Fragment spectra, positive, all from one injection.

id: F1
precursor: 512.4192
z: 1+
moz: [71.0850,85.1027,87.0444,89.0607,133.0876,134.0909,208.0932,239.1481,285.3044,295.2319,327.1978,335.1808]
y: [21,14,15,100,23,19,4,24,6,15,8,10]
The ion is C26H58NO8+. Likely class: Organooxygen compounds. Eluted at 3.0 min.
Fragment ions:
- 71.0850 = C5H11+
- 87.0444 = C4H7O2+
- 89.0607 = C4H9O2+
- 239.1481 = C10H23O6+

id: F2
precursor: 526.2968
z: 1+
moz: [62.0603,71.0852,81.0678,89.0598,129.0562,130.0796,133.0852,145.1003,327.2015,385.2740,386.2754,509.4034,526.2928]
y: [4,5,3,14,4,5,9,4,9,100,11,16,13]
[M+H]+ of LPE 22:6, C27H44NO7P (rule-based lipid annotation). Eluted at 3.3 min.
Fragment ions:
- 62.0603 = C2H8NO+
- 71.0852 = C5H11+
- 145.1003 = C11H13+
- 385.2740 = C25H37O3+
- 526.2928 = C27H45NO7P+ (precursor)

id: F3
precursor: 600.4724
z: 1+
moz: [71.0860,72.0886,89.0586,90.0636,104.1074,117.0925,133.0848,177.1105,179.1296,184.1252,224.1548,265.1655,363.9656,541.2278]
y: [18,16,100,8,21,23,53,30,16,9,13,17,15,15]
The ion is C30H66NO10+. Likely class: Organooxygen compounds. Eluted at 3.4 min.
Fragment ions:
- 71.0860 = C5H11+
- 89.0586 = C4H9O2+
- 133.0848 = C6H13O3+
- 179.1296 = C11H17NO+•
- 224.1548 = C17H20+•
- 265.1655 = C12H25O6+

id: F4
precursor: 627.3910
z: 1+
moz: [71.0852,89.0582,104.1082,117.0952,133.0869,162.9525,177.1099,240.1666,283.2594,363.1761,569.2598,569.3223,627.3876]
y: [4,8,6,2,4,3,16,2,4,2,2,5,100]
Not annotated. Eluted at 3.8 min.

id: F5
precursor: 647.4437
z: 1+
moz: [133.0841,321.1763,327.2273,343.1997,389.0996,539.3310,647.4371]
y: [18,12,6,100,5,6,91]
Not annotated. Eluted at 4.8 min.

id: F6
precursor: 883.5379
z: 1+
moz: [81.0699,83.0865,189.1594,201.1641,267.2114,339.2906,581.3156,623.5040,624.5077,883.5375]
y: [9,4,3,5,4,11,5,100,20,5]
C47H80O13P+; most likely C47H79O13P as [M+H]+. No structure assigned. Likely class: Glycerophospholipids. Eluted at 5.4 min.
Fragment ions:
- 81.0699 = C6H9+
- 201.1641 = C15H21+
- 267.2114 = C20H27+
- 339.2906 = C21H39O3+
- 883.5375 = C47H80O13P+ (precursor)

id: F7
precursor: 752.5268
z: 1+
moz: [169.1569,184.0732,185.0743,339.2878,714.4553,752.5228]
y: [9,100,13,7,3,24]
PC 34:5, C42H74NO8P, [M+H]+; phosphatidylcholine by its class-specific fragments. Only the total of carbons and double bonds is known. Eluted at 5.5 min.
Fragment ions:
- 184.0732 = C5H15NO4P+
- 339.2878 = C21H39O3+
- 752.5228 = C42H75NO8P+ (precursor)

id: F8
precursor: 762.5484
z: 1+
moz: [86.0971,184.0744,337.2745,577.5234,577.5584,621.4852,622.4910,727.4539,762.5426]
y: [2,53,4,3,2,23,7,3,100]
Lipid: PC O-36:7 (C44H76NO7P, [M+H]+). Eluted at 5.8 min.
Fragment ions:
- 86.0971 = C5H12N+
- 337.2745 = C21H37O3+
- 762.5426 = C44H77NO7P+ (precursor)

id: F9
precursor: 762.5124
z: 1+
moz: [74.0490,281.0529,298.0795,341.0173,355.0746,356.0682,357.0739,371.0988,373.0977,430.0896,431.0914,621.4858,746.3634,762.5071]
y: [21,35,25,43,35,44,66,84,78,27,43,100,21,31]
phosphatidylethanolamine; PE 38:7; C43H72NO8P; [M+H]+. Eluted at 6.0 min.
Fragment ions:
- 373.0977 = C23H18O3P+
- 762.5071 = C43H73NO8P+ (precursor)

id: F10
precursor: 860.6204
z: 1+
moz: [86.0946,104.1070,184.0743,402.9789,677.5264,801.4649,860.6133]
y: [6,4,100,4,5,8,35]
[M+H]+ of PC 42:7, C50H86NO8P (rule-based lipid annotation). Eluted at 6.3 min.

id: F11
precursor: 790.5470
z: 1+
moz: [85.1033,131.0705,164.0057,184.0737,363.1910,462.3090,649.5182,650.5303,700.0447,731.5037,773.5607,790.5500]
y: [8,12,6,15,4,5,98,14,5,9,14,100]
Fragments are those of a phosphatidylethanolamine. Mass fits PE 40:7, C45H76NO8P, as [M+H]+. Eluted at 6.4 min.
Fragment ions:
- 131.0705 = C6H11O3+
- 649.5182 = C43H69O4+
- 731.5037 = C43H72O7P+ (loss of C2H5NO)

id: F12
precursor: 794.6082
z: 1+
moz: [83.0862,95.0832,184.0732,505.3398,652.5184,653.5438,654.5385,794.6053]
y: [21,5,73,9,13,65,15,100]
Lipid: PC O-38:5 (C46H84NO7P, [M+H]+). Eluted at 6.5 min.
Fragment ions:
- 83.0862 = C6H11+
- 184.0732 = C5H15NO4P+
- 654.5385 = C35H77NO7P+
- 794.6053 = C46H85NO7P+ (precursor)

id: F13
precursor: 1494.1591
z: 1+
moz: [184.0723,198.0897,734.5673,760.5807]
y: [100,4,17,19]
No confident match or formula. Eluted at 6.5 min.

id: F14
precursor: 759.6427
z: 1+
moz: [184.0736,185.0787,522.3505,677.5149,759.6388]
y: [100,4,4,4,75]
[M+H]+ of SM 38:1;O2, C43H87N2O6P (rule-based lipid annotation). Eluted at 6.7 min.
Fragment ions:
- 184.0736 = C5H15NO4P+
- 759.6388 = C43H88N2O6P+ (precursor)

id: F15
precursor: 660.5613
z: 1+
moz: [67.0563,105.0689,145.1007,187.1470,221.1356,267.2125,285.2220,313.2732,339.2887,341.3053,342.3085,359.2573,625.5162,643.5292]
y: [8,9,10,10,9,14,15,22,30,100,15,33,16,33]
DG 18:0_20:5, C41H70O5, [M+NH4]+; diacylglycerol by its class-specific fragments. Double-bond positions are not determined. Eluted at 6.8 min.
Fragment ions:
- 105.0689 = C8H9+
- 145.1007 = C11H13+
- 187.1470 = C14H19+
- 285.2220 = C20H29O+
- 313.2732 = C19H37O3+
- 339.2887 = C21H39O3+
- 341.3053 = C21H41O3+
- 359.2573 = C23H35O3+
- 625.5162 = C41H69O4+ (loss of H2O + NH3)
- 643.5292 = C41H71O5+ (loss of NH3)

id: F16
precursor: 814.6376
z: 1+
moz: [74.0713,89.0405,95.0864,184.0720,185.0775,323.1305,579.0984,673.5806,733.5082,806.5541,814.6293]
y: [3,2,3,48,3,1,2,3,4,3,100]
PC 38:2, C46H88NO8P, [M+H]+; phosphatidylcholine by its class-specific fragments. Eluted at 6.9 min.
Fragment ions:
- 95.0864 = C7H11+
- 184.0720 = C5H15NO4P+
- 814.6293 = C46H89NO8P+ (precursor)

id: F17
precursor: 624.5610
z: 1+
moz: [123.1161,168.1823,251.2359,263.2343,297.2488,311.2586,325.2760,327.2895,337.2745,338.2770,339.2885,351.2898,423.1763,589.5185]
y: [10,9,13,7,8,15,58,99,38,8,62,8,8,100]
The ion is C38H74NO5+. Likely class: Glycerolipids. Eluted at 6.9 min.
Fragment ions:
- 123.1161 = C9H15+
- 251.2359 = C17H31O+
- 311.2586 = C19H35O3+
- 325.2760 = C23H35N+•
- 327.2895 = C20H39O3+
- 337.2745 = C21H37O3+
- 339.2885 = C21H39O3+
- 351.2898 = C22H39O3+
- 589.5185 = C38H69O4+ (loss of H2O + NH3)

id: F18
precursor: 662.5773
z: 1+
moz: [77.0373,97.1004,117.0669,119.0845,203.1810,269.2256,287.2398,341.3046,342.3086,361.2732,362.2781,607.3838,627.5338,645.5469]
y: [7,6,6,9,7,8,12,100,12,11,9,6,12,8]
Level 3: DG 18:0_20:4 | C41H72O5 | [M+NH4]+. Eluted at 7.0 min.
Fragment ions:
- 97.1004 = C7H13+
- 119.0845 = C9H11+
- 269.2256 = C20H29+
- 341.3046 = C21H41O3+
- 361.2732 = C23H37O3+
- 627.5338 = C41H71O4+ (loss of H2O + NH3)
- 645.5469 = C41H73O5+ (loss of NH3)

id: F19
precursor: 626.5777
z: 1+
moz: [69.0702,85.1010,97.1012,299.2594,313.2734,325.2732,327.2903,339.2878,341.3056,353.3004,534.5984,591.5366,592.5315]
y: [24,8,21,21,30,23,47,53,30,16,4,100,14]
Fragments are those of a diacylglycerol. Mass fits DG 35:1, C38H72O5, as [M+NH4]+. Eluted at 7.0 min.
Fragment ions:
- 69.0702 = C5H9+
- 85.1010 = C6H13+
- 97.1012 = C7H13+
- 299.2594 = C18H35O3+
- 313.2734 = C19H37O3+
- 325.2732 = C20H37O3+
- 327.2903 = C20H39O3+
- 339.2878 = C21H39O3+
- 341.3056 = C21H41O3+
- 591.5366 = C38H71O4+ (loss of H2O + NH3)
- 592.5315 = C37H70NO4+ (loss of CH6O)

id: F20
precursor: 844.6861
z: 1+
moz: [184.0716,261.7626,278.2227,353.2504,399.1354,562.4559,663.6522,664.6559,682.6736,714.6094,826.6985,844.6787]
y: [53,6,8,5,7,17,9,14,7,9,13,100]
[M+H]+ of PC 40:1, C48H94NO8P (rule-based lipid annotation). Eluted at 7.2 min.
Fragment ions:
- 184.0716 = C9H12O4+•
- 562.4559 = C31H65NO5P+
- 664.6559 = C43H86NO3+
- 714.6094 = C46H83O3P+•
- 844.6787 = C48H95NO8P+ (precursor)

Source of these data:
Acquired on: 6560 Q-TOF LC/MS
Study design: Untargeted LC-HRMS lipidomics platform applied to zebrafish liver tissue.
Preparation in this study: Lipid extraction of zebrafish liver; LC-MS/MS on an Agilent 6560 ion mobility Q-TOF, MS2 acquisition of pooled QC samples.
Run type: pooled QC
Dataset: Lipidomics of zebrafish liver tissues
Repository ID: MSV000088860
